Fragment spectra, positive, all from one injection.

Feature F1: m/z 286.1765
strong (>30%): 116.071 [C5H10NO2+]
medium (5-30%): 117.075 143.119 [C7H15N2O+] 171.112 [C8H15N2O2+] 185.166 [C10H21N2O+] 213.158 [C11H21N2O2+ (C2H3NO2 lost)] 286.177 [precursor]
ID: Ion C13H24N3O4+, likely [M+H]+ of C13H23N3O4; structure open. Class: Carboxylic acids and derivatives. Estimated probability 0.96. Eluted at 0.9 min.
Ranked candidates for C13H23N3O4 [M+H]+: Gly-Leu-Pro, CC(C)CC(NC(=O)CN)C(=O)N1CCCC1C(=O)O, p=0.14; Ala-Val-Pro, CC(N)C(=O)NC(C(=O)N1CCCC1C(=O)O)C(C)C, p=0.09; Gly-Ile-Pro, CCC(C)C(NC(=O)CN)C(=O)N1CCCC1C(=O)O, p=0.06; CC(C)CC(N)C(=O)NCC(=O)N1CCCC1C(=O)O, p=0.06; Val-Ala-Pro, CC(NC(=O)C(N)C(C)C)C(=O)N1CCCC1C(=O)O, p=0.03; none of these, p=0.62

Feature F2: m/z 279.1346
strong (>30%): 116.071 [C5H10NO2+] 136.076 [C8H10NO+] 279.134 [precursor]
medium (5-30%): 262.106 [C14H16NO4+ (NH3 lost)]
weak (<5%): 91.054 [C7H7+] 114.055 [C5H8NO2+] 117.077 129.103 235.111 246.072
ID: Tentative: tyrosyl-proline (C14H18N2O4, [M+H]+), NC(Cc1ccc(O)cc1)C(=O)N1CCCC1C(=O)O, or a close isomer. Belongs to Carboxylic acids and derivatives. Eluted at 0.9 min.

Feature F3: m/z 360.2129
strong (>30%): 185.165 [C10H21N2O+] 213.159 [C11H21N2O2+] 360.212
medium (5-30%): 148.061 [C5H10NO4+] 214.155 [C10H20N3O2+] 247.128 [C10H19N2O5+] 261.146 [C11H21N2O5+ (C5H9NO lost)] 358.209
ID: Ion C16H30N3O6+, likely [M+H]+ of C16H29N3O6; structure open. Estimated probability 0.97. Eluted at 0.9 min.
Ranked candidates for C16H29N3O6 [M+H]+: Leu-Val-Glu, CC(C)CC(N)C(=O)NC(C(=O)NC(CCC(=O)O)C(=O)O)C(C)C, p=0.07; Val-Leu-Glu, CC(C)CC(NC(=O)C(N)C(C)C)C(=O)NC(CCC(=O)O)C(=O)O, p=0.05; none of these, p=0.88

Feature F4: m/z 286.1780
strong (>30%): 116.071 [C5H10NO2+] 171.112 [C8H15N2O2+] 286.176 [precursor]
medium (5-30%): 110.072 [C5H8N3+] 127.088 143.117 [C7H15N2O+] 155.081 [C7H11N2O2+] 212.117 229.155 [C11H21N2O3+ (C2H3NO lost)] 257.140
ID: Ion C13H24N3O4+, likely [M+H]+ of C13H23N3O4; structure open. Class: Carboxylic acids and derivatives. Estimated probability 0.97. Eluted at 1.0 min.
Ranked candidates for C13H23N3O4 [M+H]+: Gly-Leu-Pro, CC(C)CC(NC(=O)CN)C(=O)N1CCCC1C(=O)O, p=0.16; Gly-Ile-Pro, CCC(C)C(NC(=O)CN)C(=O)N1CCCC1C(=O)O, p=0.07; none of these, p=0.77

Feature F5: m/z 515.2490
strong (>30%): 302.137
medium (5-30%): 186.123 [C8H16N3O2+] 303.139 515.252
weak (<5%): 214.120
ID: Ion C21H35N6O9+, likely [M+H]+ of C21H34N6O9; structure open. Estimated probability 0.91. Eluted at 1.1 min.
Ranked candidates for C21H34N6O9 [M+H]+: CC(C)C(NC(=O)C(N)CC(N)=O)C(=O)N1CCCC1C(=O)NCC(=O)NC(CCC(=O)O)C(=O)O (in silico), p=0.13; none of these, p=0.87

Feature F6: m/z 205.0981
strong (>30%): 188.072 [C11H10NO2+ (NH3 lost)]
medium (5-30%): 146.059 [C9H8NO+ (C2H5NO lost)] 159.090 [C10H11N2+ (CH2O2 lost)] 170.060 [C11H8NO+ (H2O + NH3 lost)] 189.077 205.098 [precursor]
ID: [M+H]+ of Tryptophan (C11H12N2O2); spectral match. NC(Cc1c[nH]c2ccccc12)C(=O)O Could also be O=C(O)CNCc1c[nH]c2ccccc12. Class: Indoles and derivatives. Eluted at 1.4 min.

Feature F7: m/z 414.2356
strong (>30%): 244.130
medium (5-30%): 147.077 [C5H11N2O3+] 203.104 245.133 414.235 [precursor]
ID: Ion C18H32N5O6+, likely [M+H]+ of C18H31N5O6; structure open. Class: Polypeptides. Estimated probability 0.99. Eluted at 1.6 min.
Ranked candidates for C18H31N5O6 [M+H]+: CC(N)C(=O)NC(C(=O)N1CCCC1C(=O)NC(CCC(N)=O)C(=O)O)C(C)C (in silico), p=0.06; CCC(C)C(NC(=O)CN)C(=O)N1CCCC1C(=O)NC(CCC(N)=O)C(=O)O (in silico), p=0.06; CC(C)CC(NC(=O)CN)C(=O)N1CCCC1C(=O)NC(CCC(N)=O)C(=O)O (in silico), p=0.04; none of these, p=0.84

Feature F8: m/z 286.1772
strong (>30%): 116.071 [C5H10NO2+]
medium (5-30%): 117.077 143.119 [C7H15N2O+] 171.114 [C8H15N2O2+] 286.174 [precursor]
weak (<5%): 129.103 [C6H13N2O+]
ID: Ion C13H24N3O4+, likely [M+H]+ of C13H23N3O4; structure open. Class: Carboxylic acids and derivatives. Estimated probability 0.96. Eluted at 2.0 min.
Ranked candidates for C13H23N3O4 [M+H]+: Gly-Leu-Pro, CC(C)CC(NC(=O)CN)C(=O)N1CCCC1C(=O)O, p=0.26; Gly-Ile-Pro, CCC(C)C(NC(=O)CN)C(=O)N1CCCC1C(=O)O, p=0.11; CC(C)CC(N)C(=O)NCC(=O)N1CCCC1C(=O)O, p=0.05; none of these, p=0.58

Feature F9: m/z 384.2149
strong (>30%): 267.135 [C13H19N2O4+]
medium (5-30%): 154.090 207.112 [C11H15N2O2+] 215.139 [C10H19N2O3+] 216.139 [C14H18NO+] 239.140 268.136 272.159 [C12H22N3O4+] 338.208 [C17H28N3O4+ (CH2O2 lost)] 366.203 [C18H28N3O5+ (H2O lost)]
ID: Ion C18H30N3O6+, likely [M+H]+ of C18H29N3O6; structure open. Estimated probability 0.92. Eluted at 3.6 min.

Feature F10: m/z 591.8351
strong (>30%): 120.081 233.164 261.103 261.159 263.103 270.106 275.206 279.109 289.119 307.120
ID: Unknown. Eluted at 4.3 min.

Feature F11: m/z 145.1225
strong (>30%): 89.058 145.122 [precursor]
medium (5-30%): 103.069 127.113 [C8H15O+ (H2O lost)]
ID: Ion C8H17O2+, likely [M+H]+ of C8H16O2; structure open. Estimated probability 0.92. Eluted at 4.6 min.
Ranked candidates for C8H16O2 [M+H]+: octanoate, CCCCCCCC(=O)O, p=0.34; Butyl butyrate, CCCCOC(=O)CCC, p=0.08; Isobutyl isobutyrate, CC(C)COC(=O)C(C)C, p=0.07; none of these, p=0.51

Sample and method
Species: Staphylococcus caprae
Acquired on: maXis
Preparation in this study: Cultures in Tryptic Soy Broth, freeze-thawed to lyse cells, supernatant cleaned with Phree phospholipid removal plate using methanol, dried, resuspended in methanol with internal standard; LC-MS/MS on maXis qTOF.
This injection: material: bacterial culture supernatant extract; setting: healthy human skin isolate; extract: methanol; medium: Tryptic Soy Broth
Data set: Staphylococcus healthy skin isolates
